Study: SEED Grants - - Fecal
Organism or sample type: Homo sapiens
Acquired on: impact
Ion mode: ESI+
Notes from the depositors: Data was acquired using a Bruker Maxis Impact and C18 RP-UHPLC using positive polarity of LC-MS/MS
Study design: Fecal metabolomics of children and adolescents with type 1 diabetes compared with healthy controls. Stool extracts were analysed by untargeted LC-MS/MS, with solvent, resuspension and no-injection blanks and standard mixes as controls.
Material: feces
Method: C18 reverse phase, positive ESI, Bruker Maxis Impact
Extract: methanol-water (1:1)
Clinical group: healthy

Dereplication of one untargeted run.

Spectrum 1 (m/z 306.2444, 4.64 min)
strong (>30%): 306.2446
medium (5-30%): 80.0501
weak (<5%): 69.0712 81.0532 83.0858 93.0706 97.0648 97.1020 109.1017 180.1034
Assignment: Composition C19H32NO2+; not identified further. Estimated probability 1.00.
Annotated peaks: 80.0501 C5H6N+ | 83.0858 C6H11+ | 306.2446 C19H32NO2+ (precursor)

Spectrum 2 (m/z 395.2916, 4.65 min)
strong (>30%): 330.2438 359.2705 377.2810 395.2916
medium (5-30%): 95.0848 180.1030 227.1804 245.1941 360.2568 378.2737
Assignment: Tentative composition C22H39N2O4+. Estimated probability 0.80.
Annotated peaks: 95.0848 C7H11+ | 180.1030 C10H14NO2+ | 330.2438 C21H32NO2+ loss of CH7NO2 | 359.2705 C22H35N2O2+ loss of 2 H2O | 360.2568 C22H34NO3+ loss of H2O + NH3 | 377.2810 C22H37N2O3+ loss of H2O | 395.2916 C22H39N2O4+ (precursor)

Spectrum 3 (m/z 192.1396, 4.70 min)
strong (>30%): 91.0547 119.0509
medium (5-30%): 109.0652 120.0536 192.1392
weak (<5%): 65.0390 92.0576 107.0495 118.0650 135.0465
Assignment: Neutral formula C12H17NO ([M+H]+); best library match DEET, SMILES CCN(CC)C(=O)c1cccc(C)c1. Stereochemistry is not determined.
Annotated peaks: 91.0547 C7H7+ (piece *c1cccc(C)c1) | 109.0652 C7H9O+ loss of C5H9N | 118.0650 C8H8N+ loss of C4H10O | 119.0509 C8H7O+ (piece *C(=O)c1cccc(C)c1) | 192.1392 C12H18NO+ (precursor)

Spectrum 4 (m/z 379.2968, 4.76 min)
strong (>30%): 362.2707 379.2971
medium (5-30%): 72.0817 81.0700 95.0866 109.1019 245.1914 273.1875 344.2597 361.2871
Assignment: C22H39N2O3+; most likely C22H38N2O3 as [M+H]+. No structure assigned. Estimated probability 0.80.
Annotated peaks: 72.0817 C4H10N+ | 81.0700 C6H9+ | 95.0866 C7H11+ | 109.1019 C8H13+ | 245.1914 C17H25O+ loss of C5H14N2O2 | 344.2597 C22H34NO2+ loss of H2O + NH3 | 361.2871 C22H37N2O2+ loss of H2O | 362.2707 C22H36NO3+ loss of NH3 | 379.2971 C22H39N2O3+ (precursor)

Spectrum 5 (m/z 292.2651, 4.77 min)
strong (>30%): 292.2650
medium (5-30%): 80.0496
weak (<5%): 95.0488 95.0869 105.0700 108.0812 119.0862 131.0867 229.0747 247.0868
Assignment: Composition C19H34NO+; not identified further. Estimated probability 0.91.
Annotated peaks: 80.0496 C5H6N+ | 95.0488 C6H7O+ loss of C13H27N | 95.0869 C7H11+ loss of C12H23NO | 105.0700 C8H9+ loss of C11H25NO | 108.0812 C7H10N+ loss of C12H24O | 119.0862 C9H11+ loss of C10H23NO | 131.0867 C10H11+ loss of C9H23NO | 292.2650 C19H34NO+ (precursor)

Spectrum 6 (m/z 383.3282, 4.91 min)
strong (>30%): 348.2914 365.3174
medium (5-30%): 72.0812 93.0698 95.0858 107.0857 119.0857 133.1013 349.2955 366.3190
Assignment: C22H43N2O3+; most likely C22H42N2O3 as [M+H]+. No structure assigned. Estimated probability 0.84.
Annotated peaks: 72.0812 C4H10N+ | 93.0698 C7H9+ | 95.0858 C7H11+ | 107.0857 C8H11+ | 119.0857 C9H11+ | 133.1013 C10H13+ | 348.2914 C22H38NO2+ loss of H2O + NH3 | 365.3174 C22H41N2O2+ loss of H2O

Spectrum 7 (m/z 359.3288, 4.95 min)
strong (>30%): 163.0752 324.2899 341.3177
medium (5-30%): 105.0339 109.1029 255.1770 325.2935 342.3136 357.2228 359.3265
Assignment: Tentative composition C20H43N2O3+. Estimated probability 0.68.
Annotated peaks: 105.0339 C7H5O+ | 109.1029 C8H13+ | 324.2899 C20H38NO2+ loss of H2O + NH3 | 341.3177 C20H41N2O2+ loss of H2O | 359.3265 C20H43N2O3+ (precursor)

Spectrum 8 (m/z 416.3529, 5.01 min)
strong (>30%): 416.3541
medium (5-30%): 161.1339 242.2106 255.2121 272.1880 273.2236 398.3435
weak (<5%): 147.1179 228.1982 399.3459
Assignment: Formula C27H45NO2, ion [M+H]+. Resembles Tomatidine (CC1CCC2(NC1)OC1CC3C4CCC5CC(O)CCC5(C)C4CCC3(C)C1C2C) but not peak for peak; possibly an isomer. (Lipids and lipid-like molecules > Steroids and steroid derivatives).
Annotated peaks: 147.1179 C11H15+ | 161.1339 C12H17+ | 255.2121 C19H27+ loss of C8H19NO2 | 273.2236 C19H29O+ loss of C8H17NO | 398.3435 C27H44NO+ loss of H2O | 416.3541 C27H46NO2+ (precursor)

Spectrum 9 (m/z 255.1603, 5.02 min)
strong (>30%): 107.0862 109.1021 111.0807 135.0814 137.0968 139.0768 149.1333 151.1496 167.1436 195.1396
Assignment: Composition C14H23O4+; not identified further. Estimated probability 1.00.
Annotated peaks: 107.0862 C8H11+ loss of C6H12O4 | 109.1021 C8H13+ loss of C6H10O4 | 111.0807 C7H11O+ loss of C7H12O3 | 135.0814 C9H11O+ loss of C5H12O3 | 137.0968 C9H13O+ loss of C5H10O3 | 139.0768 C8H11O2+ loss of C6H12O2 | 149.1333 C11H17+ loss of C3H6O4 | 151.1496 C11H19+ loss of C3H4O4 | 167.1436 C11H19O+ loss of C3H4O3 | 195.1396 C12H19O2+ loss of C2H4O2

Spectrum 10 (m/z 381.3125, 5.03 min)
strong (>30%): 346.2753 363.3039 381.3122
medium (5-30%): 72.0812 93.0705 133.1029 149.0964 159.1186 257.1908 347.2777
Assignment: C22H41N2O3+; most likely C22H40N2O3 as [M+H]+. No structure assigned. Estimated probability 0.80.
Candidates for C22H40N2O3 [M+H]+, with the chance of each: 13% CCCCCC(O)C=CC1CCC(=O)C1CCCCC(=O)NCCCCN (in silico) | 87% none of these
Annotated peaks: 72.0812 C4H10N+ | 93.0705 C7H9+ | 133.1029 C10H13+ | 149.0964 C10H13O+ | 159.1186 C12H15+ | 346.2753 C22H36NO2+ loss of H2O + NH3 | 363.3039 C22H39N2O2+ loss of H2O | 381.3122 C22H41N2O3+ (precursor)

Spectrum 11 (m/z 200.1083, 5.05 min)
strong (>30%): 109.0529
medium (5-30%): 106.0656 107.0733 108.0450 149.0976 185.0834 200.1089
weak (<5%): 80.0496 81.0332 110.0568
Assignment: C13H14NO+; most likely C13H13NO as [M+H]+. No structure assigned. Class: Benzene and substituted derivatives. Estimated probability 0.98.
Annotated peaks: 106.0656 C7H8N+ loss of C6H6O | 107.0733 C7H9N+• | 108.0450 C6H6NO+ loss of C7H8 | 109.0529 C6H7NO+• | 200.1089 C13H14NO+ (precursor)

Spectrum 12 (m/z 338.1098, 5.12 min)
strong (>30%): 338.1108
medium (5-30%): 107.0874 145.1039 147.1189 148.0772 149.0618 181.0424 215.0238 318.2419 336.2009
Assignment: Not annotated.

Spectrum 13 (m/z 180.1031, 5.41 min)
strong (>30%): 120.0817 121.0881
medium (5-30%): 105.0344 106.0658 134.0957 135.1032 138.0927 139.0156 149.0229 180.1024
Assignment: Composition C10H14NO2+; not identified further. Class: Pyridines and derivatives. Estimated probability 1.00.
Annotated peaks: 105.0344 C7H5O+ loss of C3H9NO | 106.0658 C7H8N+ loss of C3H6O2 | 120.0817 C8H10N+ loss of C2H4O2 | 121.0881 C8H11N+• | 138.0927 C8H12NO+ loss of C2H2O | 180.1024 C10H14NO2+ (precursor)

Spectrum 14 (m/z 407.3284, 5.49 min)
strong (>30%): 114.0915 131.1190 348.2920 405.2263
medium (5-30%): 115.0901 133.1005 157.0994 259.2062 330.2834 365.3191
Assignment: Composition C24H43N2O3+; not identified further. Estimated probability 0.92.
Annotated peaks: 114.0915 C6H12NO+ | 131.1190 C6H15N2O+ | 259.2062 C18H27O+ loss of C6H16N2O2 | 330.2834 C22H36NO+ loss of C2H7NO2 | 348.2920 C22H38NO2+ loss of C2H5NO | 365.3191 C22H41N2O2+ loss of C2H2O

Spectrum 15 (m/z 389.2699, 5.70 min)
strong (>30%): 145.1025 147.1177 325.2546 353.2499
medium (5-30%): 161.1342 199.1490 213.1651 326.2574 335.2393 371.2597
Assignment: Composition C24H37O4+; not identified further. Class: Steroids and steroid derivatives. Estimated probability 1.00.
Annotated peaks: 145.1025 C11H13+ | 147.1177 C11H15+ | 161.1342 C12H17+ | 199.1490 C15H19+ loss of C9H18O4 | 213.1651 C16H21+ loss of C8H16O4 | 325.2546 C23H33O+ loss of CH2O2 + H2O | 335.2393 C24H31O+ loss of 3 H2O | 353.2499 C24H33O2+ loss of 2 H2O | 371.2597 C24H35O3+ loss of H2O

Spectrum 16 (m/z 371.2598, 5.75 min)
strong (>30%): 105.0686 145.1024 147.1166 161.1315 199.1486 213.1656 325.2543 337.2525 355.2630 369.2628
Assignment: Composition C24H35O3+; not identified further. Estimated probability 0.99.
Annotated peaks: 145.1024 C11H13+ | 147.1166 C11H15+ | 199.1486 C15H19+ loss of C9H16O3 | 213.1656 C16H21+ loss of C8H14O3 | 325.2543 C23H33O+ loss of CH2O2

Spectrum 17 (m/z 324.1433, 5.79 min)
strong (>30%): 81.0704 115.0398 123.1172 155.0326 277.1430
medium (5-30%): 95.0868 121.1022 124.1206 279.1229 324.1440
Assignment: C14H23NNaO6+; most likely C14H23NO6 as [M+Na]+. No structure assigned. Class: Fatty Acyls. Estimated probability 0.95.
Annotated peaks: 81.0704 C6H9+ | 95.0868 C7H11+ | 115.0398 C5H7O3+ | 121.1022 C9H13+ | 123.1172 C9H15+ | 155.0326 C5H8NaO4+ loss of C9H15NO2 | 279.1229 C13H20NaO5+ loss of CH3NO | 324.1440 C14H23NNaO6+ (precursor)

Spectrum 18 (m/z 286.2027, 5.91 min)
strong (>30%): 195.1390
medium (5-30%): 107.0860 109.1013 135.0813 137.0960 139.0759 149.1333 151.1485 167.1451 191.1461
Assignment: C15H28NO4+; most likely C15H24O4 as [M+NH4]+. No structure assigned. Estimated probability 0.97.
Annotated peaks: 107.0860 C8H11+ loss of C7H17NO4 | 109.1013 C8H13+ loss of C7H15NO4 | 135.0813 C9H11O+ loss of C6H17NO3 | 137.0960 C9H13O+ loss of C6H15NO3 | 139.0759 C8H11O2+ loss of C7H17NO2 | 149.1333 C11H17+ loss of C4H11NO4 | 151.1485 C11H19+ loss of C4H9NO4 | 167.1451 C11H19O+ loss of C4H9NO3 | 195.1390 C12H19O2+ loss of C3H9NO2

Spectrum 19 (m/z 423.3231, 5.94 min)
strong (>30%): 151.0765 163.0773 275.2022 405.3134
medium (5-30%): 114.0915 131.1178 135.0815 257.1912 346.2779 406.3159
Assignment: Composition C24H43N2O4+; not identified further. Estimated probability 0.92.
Annotated peaks: 114.0915 C6H12NO+ | 131.1178 C6H15N2O+ | 135.0815 C9H11O+ | 151.0765 C9H11O2+ | 163.0773 C10H11O2+ | 275.2022 C18H27O2+ loss of C6H16N2O2 | 346.2779 C22H36NO2+ loss of C2H7NO2 | 405.3134 C24H41N2O3+ loss of H2O

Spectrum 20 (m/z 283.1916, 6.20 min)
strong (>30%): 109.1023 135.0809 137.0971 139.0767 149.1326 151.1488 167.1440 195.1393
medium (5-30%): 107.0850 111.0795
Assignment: C16H27O4+; most likely C16H26O4 as [M+H]+. No structure assigned. Estimated probability 0.92.
Annotated peaks: 107.0850 C8H11+ loss of C8H16O4 | 109.1023 C8H13+ loss of C8H14O4 | 135.0809 C9H11O+ loss of C7H16O3 | 137.0971 C9H13O+ loss of C7H14O3 | 139.0767 C8H11O2+ loss of C8H16O2 | 149.1326 C11H17+ loss of C5H10O4 | 151.1488 C11H19+ loss of C5H8O4 | 167.1440 C11H19O+ loss of C5H8O3 | 195.1393 C12H19O2+ loss of C4H8O2

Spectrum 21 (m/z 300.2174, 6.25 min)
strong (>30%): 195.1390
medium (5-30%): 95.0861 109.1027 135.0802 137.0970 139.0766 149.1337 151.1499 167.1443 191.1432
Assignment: Composition C16H30NO4+; not identified further. Estimated probability 0.97.
Annotated peaks: 95.0861 C7H11+ | 109.1027 C8H13+ loss of C8H17NO4 | 135.0802 C9H11O+ loss of C7H19NO3 | 137.0970 C9H13O+ loss of C7H17NO3 | 139.0766 C8H11O2+ loss of C8H19NO2 | 149.1337 C11H17+ loss of C5H13NO4 | 151.1499 C11H19+ loss of C5H11NO4 | 167.1443 C11H19O+ loss of C5H11NO3 | 191.1432 C13H19O+ loss of C3H11NO3 | 195.1390 C12H19O2+ loss of C4H11NO2

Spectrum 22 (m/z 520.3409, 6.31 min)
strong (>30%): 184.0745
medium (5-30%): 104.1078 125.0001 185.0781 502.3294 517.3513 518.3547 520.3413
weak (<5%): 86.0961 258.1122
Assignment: Level 3: LPC 18:2 | C26H50NO7P | [M+H]+.
Annotated peaks: 86.0961 C5H12N+ | 104.1078 C5H14NO+ | 125.0001 C2H6O4P+ | 184.0745 C5H15NO4P+ | 502.3294 C26H49NO6P+ loss of H2O | 520.3413 C26H51NO7P+ (precursor)

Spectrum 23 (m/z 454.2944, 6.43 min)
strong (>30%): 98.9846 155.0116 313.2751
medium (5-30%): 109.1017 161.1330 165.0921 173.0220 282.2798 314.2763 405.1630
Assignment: lysophosphatidylethanolamine; LPE 16:0; C21H44NO7P; [M+H]+.
Annotated peaks: 98.9846 H4O4P+ | 109.1017 C8H13+ | 155.0116 C3H8O5P+ | 161.1330 C12H17+ | 165.0921 C10H13O2+ | 173.0220 C3H10O6P+ | 282.2798 C18H36NO+ loss of C3H9O6P | 313.2751 C19H37O3+ loss of C2H8NO4P

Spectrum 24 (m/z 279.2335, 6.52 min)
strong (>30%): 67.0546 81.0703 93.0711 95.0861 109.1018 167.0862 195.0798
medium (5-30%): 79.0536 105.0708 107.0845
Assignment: Composition C18H31O2+; not identified further. Estimated probability 1.00.
Annotated peaks: 67.0546 C5H7+ | 79.0536 C6H7+ | 81.0703 C6H9+ loss of C12H22O2 | 93.0711 C7H9+ loss of C11H22O2 | 95.0861 C7H11+ loss of C11H20O2 | 105.0708 C8H9+ loss of C10H22O2 | 109.1018 C8H13+ loss of C10H18O2

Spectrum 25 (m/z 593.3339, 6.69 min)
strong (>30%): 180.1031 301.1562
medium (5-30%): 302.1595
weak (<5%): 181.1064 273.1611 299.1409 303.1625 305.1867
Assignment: Composition C33H45N4O6+; not identified further. Class: Tetrapyrroles and derivatives. Estimated probability 1.00.
Annotated peaks: 180.1031 C10H14NO2+ | 301.1562 C17H21N2O3+

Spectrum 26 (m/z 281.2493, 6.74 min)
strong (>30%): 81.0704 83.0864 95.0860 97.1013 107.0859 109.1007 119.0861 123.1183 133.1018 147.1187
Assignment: Composition C18H33O2+; not identified further. Class: Fatty Acyls. Estimated probability 1.00.
Annotated peaks: 81.0704 C6H9+ | 83.0864 C6H11+ loss of C12H22O2 | 95.0860 C7H11+ loss of C11H22O2 | 97.1013 C7H13+ loss of C11H20O2 | 107.0859 C8H11+ loss of C10H22O2 | 109.1007 C8H13+ loss of C10H20O2 | 119.0861 C9H11+ loss of C9H22O2 | 123.1183 C9H15+ loss of C9H18O2 | 133.1018 C10H13+ loss of C8H20O2 | 147.1187 C11H15+ loss of C7H18O2

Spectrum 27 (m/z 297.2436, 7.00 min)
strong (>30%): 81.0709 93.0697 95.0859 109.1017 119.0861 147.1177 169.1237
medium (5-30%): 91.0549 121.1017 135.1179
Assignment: Composition C18H33O3+; not identified further. Estimated probability 1.00.
Annotated peaks: 81.0709 C6H9+ | 91.0549 C7H7+ | 93.0697 C7H9+ | 95.0859 C7H11+ | 109.1017 C8H13+ loss of C10H20O3 | 119.0861 C9H11+ loss of C9H22O3 | 121.1017 C9H13+ loss of C9H20O3 | 135.1179 C10H15+ loss of C8H18O3 | 147.1177 C11H15+ loss of C7H18O3 | 169.1237 C10H17O2+ loss of C8H16O

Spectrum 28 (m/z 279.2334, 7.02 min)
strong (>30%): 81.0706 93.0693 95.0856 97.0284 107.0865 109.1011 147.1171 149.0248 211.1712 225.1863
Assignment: Composition C18H31O2+; not identified further. Estimated probability 1.00.
Annotated peaks: 81.0706 C6H9+ loss of C12H22O2 | 93.0693 C7H9+ loss of C11H22O2 | 95.0856 C7H11+ loss of C11H20O2 | 97.0284 C5H5O2+ loss of C13H26 | 107.0865 C8H11+ loss of C10H20O2 | 109.1011 C8H13+ loss of C10H18O2 | 147.1171 C11H15+ loss of C7H16O2 | 211.1712 C13H23O2+ loss of C5H8 | 225.1863 C14H25O2+ loss of C4H6

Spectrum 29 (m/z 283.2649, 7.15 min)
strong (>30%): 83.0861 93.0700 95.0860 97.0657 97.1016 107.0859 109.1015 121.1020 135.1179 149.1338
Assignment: Composition C18H35O2+; not identified further. Class: Fatty Acyls. Estimated probability 1.00.
Annotated peaks: 83.0861 C6H11+ | 93.0700 C7H9+ loss of C11H26O2 | 95.0860 C7H11+ loss of C11H24O2 | 97.0657 C6H9O+ loss of C12H26O | 97.1016 C7H13+ loss of C11H22O2 | 107.0859 C8H11+ loss of C10H24O2 | 109.1015 C8H13+ loss of C10H22O2 | 121.1020 C9H13+ loss of C9H22O2 | 135.1179 C10H15+ loss of C8H20O2 | 149.1338 C11H17+ loss of C7H18O2

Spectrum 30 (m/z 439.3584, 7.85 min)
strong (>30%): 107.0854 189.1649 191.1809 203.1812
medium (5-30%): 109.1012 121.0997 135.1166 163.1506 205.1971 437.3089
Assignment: Composition C30H47O2+; not identified further. Estimated probability 1.00.
Annotated peaks: 107.0854 C8H11+ | 109.1012 C8H13+ | 135.1166 C10H15+ | 189.1649 C14H21+ | 191.1809 C14H23+ | 203.1812 C15H23+ | 205.1971 C15H25+

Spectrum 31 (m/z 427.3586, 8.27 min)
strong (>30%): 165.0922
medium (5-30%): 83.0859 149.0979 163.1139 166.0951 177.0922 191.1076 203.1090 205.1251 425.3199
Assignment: Composition C29H47O2+; not identified further. Class: Prenol lipids. Estimated probability 0.94.
Candidates for C29H46O2 [M+H]+, with the chance of each: 48% CC(C)=CCCC(C)=CCCC(C)CCCC1(C)CCc2c(C)c(O)c(C)c(C)c2O1 | 52% none of these
Annotated peaks: 83.0859 C6H11+ | 149.0979 C10H13O+ | 165.0922 C10H13O2+ | 177.0922 C11H13O2+ | 191.1076 C12H15O2+ | 203.1090 C13H15O2+

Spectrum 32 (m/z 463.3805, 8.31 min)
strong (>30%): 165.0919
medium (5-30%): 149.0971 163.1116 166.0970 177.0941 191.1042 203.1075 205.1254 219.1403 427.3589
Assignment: C29H51O4+; most likely C29H50O4 as [M+H]+. No structure assigned. Class: Prenol lipids. Estimated probability 0.96.
Candidates for C29H50O4 [M+H]+, with the chance of each: 22% Cc1c(C)c2c(c(C)c1O)CCC(C)(CCCC(C)CCCC(C)(O)CCCC(C)(C)O)O2 | 5% Cc1c(C)c2c(c(C)c1O)CCC(C)(CCCC(C)CC(O)CC(C)CCCC(C)(C)O)O2 | 4% CC1=C(C)C(=O)C(CCC(C)(O)CCCC(C)CCCC(C)CCCC(C)CO)=C(C)C1=O | 69% none of these
Annotated peaks: 149.0971 C10H13O+ | 163.1116 C11H15O+ | 165.0919 C10H13O2+ | 203.1075 C13H15O2+ | 219.1403 C14H19O2+ | 427.3589 C29H47O2+ loss of 2 H2O
